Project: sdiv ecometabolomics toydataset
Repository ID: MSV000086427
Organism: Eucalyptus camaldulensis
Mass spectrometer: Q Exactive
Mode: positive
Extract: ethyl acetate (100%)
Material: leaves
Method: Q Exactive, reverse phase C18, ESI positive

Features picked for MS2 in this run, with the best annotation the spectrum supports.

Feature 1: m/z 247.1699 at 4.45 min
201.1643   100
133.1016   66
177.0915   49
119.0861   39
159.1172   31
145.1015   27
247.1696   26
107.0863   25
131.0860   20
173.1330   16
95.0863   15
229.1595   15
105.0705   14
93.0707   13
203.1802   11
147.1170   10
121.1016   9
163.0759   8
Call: Peaks explained: 201.1643 C15H21+, 177.0915 C11H13O2+, 133.1016 C10H13+, 119.0861 C9H11+. Ion formula C16H23O2+; adduct and structure open.

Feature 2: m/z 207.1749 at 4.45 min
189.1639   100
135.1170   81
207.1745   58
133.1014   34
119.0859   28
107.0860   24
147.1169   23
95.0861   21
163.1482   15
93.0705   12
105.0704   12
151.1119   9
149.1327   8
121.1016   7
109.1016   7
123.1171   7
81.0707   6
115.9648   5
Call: Fragments: 189.1639 C14H21+, 135.1170 C10H15+. Ion formula C14H23O+; adduct and structure open.

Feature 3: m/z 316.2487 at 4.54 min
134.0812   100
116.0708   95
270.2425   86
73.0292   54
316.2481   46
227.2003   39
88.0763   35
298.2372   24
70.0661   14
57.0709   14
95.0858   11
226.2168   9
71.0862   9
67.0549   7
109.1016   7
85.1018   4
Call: Fragment formulas: 270.2425 C16H32NO2+, 227.2003 C14H27O2+, 134.0812 C5H12NO3+, 116.0708 C5H10NO2+, 88.0763 C4H10NO+, 73.0292 C3H5O2+. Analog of Lauryl diethanolamide (CCCCCCCCCCCC(=O)N(CCO)CCO); mass difference +27.9949, +CO. Ion C17H34NO4+, neutral C17H33NO4. The scaffold is a hypothesis.

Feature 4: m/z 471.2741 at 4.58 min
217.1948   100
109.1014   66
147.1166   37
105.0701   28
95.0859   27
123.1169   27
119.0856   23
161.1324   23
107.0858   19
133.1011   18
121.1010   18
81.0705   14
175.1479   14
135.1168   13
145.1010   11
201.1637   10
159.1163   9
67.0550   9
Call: Assigned ions: 217.1948 C16H25+, 147.1166 C11H15+, 109.1014 C8H13+, 105.0701 C8H9+. Ion formula C28H39O6+; adduct and structure open.

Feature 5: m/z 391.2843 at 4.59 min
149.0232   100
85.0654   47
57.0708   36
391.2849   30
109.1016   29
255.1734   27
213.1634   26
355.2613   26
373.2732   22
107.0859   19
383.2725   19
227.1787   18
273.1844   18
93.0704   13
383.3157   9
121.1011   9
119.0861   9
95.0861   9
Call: Ion formula C24H39O4+; adduct and structure open.

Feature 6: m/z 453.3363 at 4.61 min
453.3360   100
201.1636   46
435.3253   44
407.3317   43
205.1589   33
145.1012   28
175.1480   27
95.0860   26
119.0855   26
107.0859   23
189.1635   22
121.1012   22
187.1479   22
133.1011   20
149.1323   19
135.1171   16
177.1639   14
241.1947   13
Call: Main product ions: 435.3253 C30H43O2+, 407.3317 C29H43O+, 201.1636 C15H21+. Ion formula C30H45O3+; adduct and structure open.

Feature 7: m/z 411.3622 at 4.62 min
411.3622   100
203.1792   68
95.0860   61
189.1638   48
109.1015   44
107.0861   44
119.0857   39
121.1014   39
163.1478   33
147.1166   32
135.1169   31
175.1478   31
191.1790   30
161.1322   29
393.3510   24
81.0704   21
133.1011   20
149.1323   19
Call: Fragment formulas: 203.1792 C15H23+, 95.0860 C7H11+. Ion formula C29H47O+; adduct and structure open. Likely class: Prenol lipids.

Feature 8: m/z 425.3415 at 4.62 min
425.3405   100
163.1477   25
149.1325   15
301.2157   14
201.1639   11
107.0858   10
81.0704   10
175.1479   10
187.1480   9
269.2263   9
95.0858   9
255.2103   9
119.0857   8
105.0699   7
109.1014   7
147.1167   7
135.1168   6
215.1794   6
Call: Fragment formulas: 163.1477 C12H19+, 149.1325 C11H17+. Ion formula C29H45O2+; adduct and structure open. Likely class: Prenol lipids.

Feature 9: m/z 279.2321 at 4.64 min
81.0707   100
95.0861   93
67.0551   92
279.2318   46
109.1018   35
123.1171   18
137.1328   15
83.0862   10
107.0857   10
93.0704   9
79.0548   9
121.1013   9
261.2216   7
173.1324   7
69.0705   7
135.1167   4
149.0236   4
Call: Fragment formulas: 137.1328 C10H17+, 123.1171 C9H15+, 109.1018 C8H13+, 95.0861 C7H11+, 81.0707 C6H9+, 67.0551 C5H7+. Ion formula C18H31O2+; adduct and structure open. Likely class: Fatty Acyls.

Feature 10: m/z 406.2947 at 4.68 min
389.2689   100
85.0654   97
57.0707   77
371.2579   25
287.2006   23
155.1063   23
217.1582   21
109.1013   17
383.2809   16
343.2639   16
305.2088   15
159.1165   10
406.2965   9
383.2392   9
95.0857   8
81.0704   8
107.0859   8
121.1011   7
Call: Assigned ions: 389.2689 C24H37O4+, 85.0654 C5H9O+. Ion formula C24H40NO4+; adduct and structure open.

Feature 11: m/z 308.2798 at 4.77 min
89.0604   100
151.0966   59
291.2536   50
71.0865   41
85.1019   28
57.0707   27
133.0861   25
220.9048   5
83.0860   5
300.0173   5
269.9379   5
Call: Peaks explained: 291.2536 C16H35O4+, 151.0966 C6H15O4+, 85.1019 C6H13+, 71.0865 C5H11+. Ion C16H38NO4+, likely [M+NH4]+ of C16H34O4; structure open. Likely class: Organooxygen compounds.
Candidates for C16H34O4 [M+NH4]+, with the chance of each: 2-[2-(2-decoxyethoxy)ethoxy]ethanol, CCCCCCCCCCOCCOCCOCCO (0.49) | 2-[2-[2-(8-methylnonoxy)ethoxy]ethoxy]ethanol, CC(C)CCCCCCCOCCOCCOCCO (0.14) | 2-[2-[2-(3-methylnonoxy)ethoxy]ethoxy]ethanol, CCCCCCC(C)CCOCCOCCOCCO (0.06) | 2-[2-[2-(7-methylnonoxy)ethoxy]ethoxy]ethanol, CCC(C)CCCCCCOCCOCCOCCO (0.04) | not listed (0.27)

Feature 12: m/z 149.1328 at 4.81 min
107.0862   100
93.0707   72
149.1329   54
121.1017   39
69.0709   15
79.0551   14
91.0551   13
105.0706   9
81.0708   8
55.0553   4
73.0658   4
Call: Fragment formulas: 121.1017 C9H13+, 107.0862 C8H11+, 93.0707 C7H9+, 69.0709 C5H9+. Ion formula C11H17+; adduct and structure open.

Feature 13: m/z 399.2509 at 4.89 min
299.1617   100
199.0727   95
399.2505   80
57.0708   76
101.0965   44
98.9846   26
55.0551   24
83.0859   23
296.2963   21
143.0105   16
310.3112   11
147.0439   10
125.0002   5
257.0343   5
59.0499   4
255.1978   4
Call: Fragment formulas: 299.1617 C12H28O6P+, 199.0727 C6H16O5P+. [M+H]+, C18H39O7P, CCCCOCCOP(=O)(OCCOCCCC)OCCOCCCC, Tri(butoxyethyl)phosphate [level 2]. Belongs to Organic phosphoric acids and derivatives.

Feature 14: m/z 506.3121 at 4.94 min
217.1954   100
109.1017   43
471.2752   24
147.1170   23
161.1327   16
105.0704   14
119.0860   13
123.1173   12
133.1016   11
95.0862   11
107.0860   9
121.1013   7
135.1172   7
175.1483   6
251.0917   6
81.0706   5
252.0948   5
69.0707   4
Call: Assigned ions: 471.2752 C28H39O6+, 217.1954 C16H25+, 147.1170 C11H15+, 109.1017 C8H13+. Ion C28H44NO7+, likely [M+NH4]+ of C28H40O7; structure open.

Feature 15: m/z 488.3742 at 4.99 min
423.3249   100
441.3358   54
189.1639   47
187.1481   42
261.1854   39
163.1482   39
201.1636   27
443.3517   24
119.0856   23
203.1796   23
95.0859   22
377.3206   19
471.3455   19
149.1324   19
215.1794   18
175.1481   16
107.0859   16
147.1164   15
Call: Assigned ions: 441.3358 C29H45O3+, 423.3249 C29H43O2+, 261.1854 C17H25O2+, 189.1639 C14H21+, 187.1481 C14H19+, 163.1482 C12H19+. Ion formula C30H50NO4+; adduct and structure open. Likely class: Prenol lipids.

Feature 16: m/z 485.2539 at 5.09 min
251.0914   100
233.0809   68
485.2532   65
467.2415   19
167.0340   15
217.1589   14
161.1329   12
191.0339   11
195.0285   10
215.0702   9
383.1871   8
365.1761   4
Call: Main product ions: 251.0914 C13H15O5+, 233.0809 C13H13O4+, 217.1589 C15H21O+, 191.0339 C10H7O4+, 167.0340 C8H7O4+, 161.1329 C12H17+. Ion formula C28H37O7+; adduct and structure open.

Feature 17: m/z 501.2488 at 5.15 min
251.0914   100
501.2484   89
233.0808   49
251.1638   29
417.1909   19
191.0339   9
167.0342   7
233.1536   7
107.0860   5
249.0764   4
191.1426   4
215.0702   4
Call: Peaks explained: 417.1909 C23H29O7+, 251.1638 C15H23O3+, 251.0914 C13H15O5+, 233.0808 C13H13O4+, 191.0339 C10H7O4+, 167.0342 C8H7O4+. Ion formula C28H37O8+; adduct and structure open.

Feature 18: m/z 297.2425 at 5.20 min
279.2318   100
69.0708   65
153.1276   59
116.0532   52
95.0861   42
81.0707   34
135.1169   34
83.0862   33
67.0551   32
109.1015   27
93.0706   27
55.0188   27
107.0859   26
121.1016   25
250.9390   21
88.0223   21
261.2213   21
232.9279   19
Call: Assigned ions: 279.2318 C18H31O2+, 153.1276 C10H17O+, 135.1169 C10H15+, 95.0861 C7H11+, 81.0707 C6H9+, 69.0708 C5H9+. Ion formula C18H33O3+; adduct and structure open.

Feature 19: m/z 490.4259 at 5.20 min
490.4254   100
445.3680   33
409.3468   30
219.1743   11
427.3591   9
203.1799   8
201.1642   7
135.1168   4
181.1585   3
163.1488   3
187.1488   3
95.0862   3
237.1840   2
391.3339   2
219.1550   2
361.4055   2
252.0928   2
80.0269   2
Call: Assigned ions: 445.3680 C29H49O3+, 427.3591 C29H47O2+, 409.3468 C29H45O+, 219.1743 C15H23O+, 203.1799 C15H23+, 201.1642 C15H21+. Ion formula C31H56NO3+; adduct and structure open.

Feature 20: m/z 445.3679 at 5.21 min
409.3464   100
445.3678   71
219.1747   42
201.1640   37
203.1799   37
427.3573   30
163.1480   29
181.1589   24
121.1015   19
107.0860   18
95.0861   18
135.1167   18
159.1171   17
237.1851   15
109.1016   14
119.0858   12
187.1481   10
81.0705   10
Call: Assigned ions: 409.3464 C29H45O+, 219.1747 C15H23O+, 203.1799 C15H23+, 201.1640 C15H21+. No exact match. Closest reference: Panaxadiol, CC1(C)CCCC(C)(C2CCC3(C)C2C(O)CC2C4(C)CCC(O)C(C)(C)C4CCC23C)O1 ([M+H-H2O]+ 443.3884), shifted by +1.9793 (+O -CH2). Ion formula C29H49O3+. The link is tentative. Co-elutes with 19, which gives this ion as a fragment: possibly formed in the source.

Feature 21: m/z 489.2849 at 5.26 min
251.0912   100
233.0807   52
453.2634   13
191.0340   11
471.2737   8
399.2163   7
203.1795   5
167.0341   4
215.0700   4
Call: Fragments: 453.2634 C28H37O5+, 251.0912 C13H15O5+, 233.0807 C13H13O4+. Ion formula C28H41O7+; adduct and structure open. Likely class: Prenol lipids.

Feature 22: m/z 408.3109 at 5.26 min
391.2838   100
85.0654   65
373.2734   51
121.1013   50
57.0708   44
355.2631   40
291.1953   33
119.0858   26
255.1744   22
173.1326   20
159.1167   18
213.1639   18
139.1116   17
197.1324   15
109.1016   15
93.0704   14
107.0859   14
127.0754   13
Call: Peaks explained: 391.2838 C24H39O4+, 373.2734 C24H37O3+, 85.0654 C5H9O+. Ion C24H42NO4+, likely [M+NH4]+ of C24H38O4; structure open.

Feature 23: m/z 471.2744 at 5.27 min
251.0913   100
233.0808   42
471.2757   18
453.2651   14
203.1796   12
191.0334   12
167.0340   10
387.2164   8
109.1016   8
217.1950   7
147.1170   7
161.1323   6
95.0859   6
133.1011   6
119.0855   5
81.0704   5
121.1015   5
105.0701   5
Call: Fragment formulas: 453.2651 C28H37O5+, 251.0913 C13H15O5+, 233.0808 C13H13O4+, 203.1796 C15H23+. Ion formula C28H39O6+; adduct and structure open.

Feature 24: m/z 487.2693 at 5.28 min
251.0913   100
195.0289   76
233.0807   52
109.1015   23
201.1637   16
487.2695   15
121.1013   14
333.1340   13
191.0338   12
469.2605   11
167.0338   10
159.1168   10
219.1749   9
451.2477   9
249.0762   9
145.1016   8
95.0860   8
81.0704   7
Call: Assigned ions: 251.0913 C13H15O5+, 233.0807 C13H13O4+, 201.1637 C15H21+, 195.0289 C9H7O5+, 121.1013 C9H13+, 109.1015 C8H13+. Ion formula C28H39O7+; adduct and structure open.

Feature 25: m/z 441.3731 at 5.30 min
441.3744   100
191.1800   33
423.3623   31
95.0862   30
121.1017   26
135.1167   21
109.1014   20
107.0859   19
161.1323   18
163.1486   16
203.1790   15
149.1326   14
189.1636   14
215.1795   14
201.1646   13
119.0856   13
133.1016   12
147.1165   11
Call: Fragment formulas: 423.3623 C30H47O+, 191.1800 C14H23+, 135.1167 C10H15+, 121.1017 C9H13+, 109.1014 C8H13+, 95.0862 C7H11+. Ion formula C30H49O2+; adduct and structure open. Likely class: Prenol lipids.

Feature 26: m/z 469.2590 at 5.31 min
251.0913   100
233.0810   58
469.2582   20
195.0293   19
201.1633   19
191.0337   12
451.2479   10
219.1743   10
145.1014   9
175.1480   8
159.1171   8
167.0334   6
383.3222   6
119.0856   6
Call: Fragment formulas: 251.0913 C13H15O5+, 233.0810 C13H13O4+. Ion formula C28H37O6+; adduct and structure open.

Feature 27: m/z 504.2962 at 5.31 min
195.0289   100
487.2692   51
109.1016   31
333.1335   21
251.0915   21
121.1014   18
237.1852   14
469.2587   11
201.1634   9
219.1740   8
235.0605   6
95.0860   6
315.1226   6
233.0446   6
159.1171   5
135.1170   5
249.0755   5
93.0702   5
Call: Assigned ions: 487.2692 C28H39O7+, 333.1335 C18H21O6+, 251.0915 C13H15O5+, 195.0289 C9H7O5+, 121.1014 C9H13+, 109.1016 C8H13+. Ion C28H42NO7+, likely [M+NH4]+ of C28H38O7; structure open.
Candidates for C28H38O7 [M+NH4]+, with the chance of each: Macrocarpal N, CC(=O)CCC1C(C2C(=O)CCC2(C)C(CC(C)C)c2c(O)c(C=O)c(O)c(C=O)c2O)C1(C)C (0.19) | not listed (0.81)

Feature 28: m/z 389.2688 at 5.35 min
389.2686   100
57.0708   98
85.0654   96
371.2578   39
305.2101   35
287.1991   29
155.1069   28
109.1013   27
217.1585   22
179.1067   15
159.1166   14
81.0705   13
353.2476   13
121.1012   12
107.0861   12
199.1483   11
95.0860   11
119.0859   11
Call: Fragments: 371.2578 C24H35O3+, 85.0654 C5H9O+, 57.0708 C4H9+. Ion formula C24H37O4+; adduct and structure open.

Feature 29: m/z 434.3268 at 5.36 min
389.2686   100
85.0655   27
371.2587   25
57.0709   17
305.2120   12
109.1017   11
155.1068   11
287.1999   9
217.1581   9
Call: Ion formula C26H44NO4+; adduct and structure open. Likely class: Steroids and steroid derivatives.
Candidates for C26H40O4 [M+NH4]+, with the chance of each: CCOC(=O)CCC(C)C1CCC2C3CC(=O)C4CC(=O)CCC4(C)C3CCC12C (0.11) | CCOC(=O)CCC(C)C1CCC2C3C(=O)CC4CCCCC4(C)C3CC(=O)C12C (0.04) | not listed (0.85)
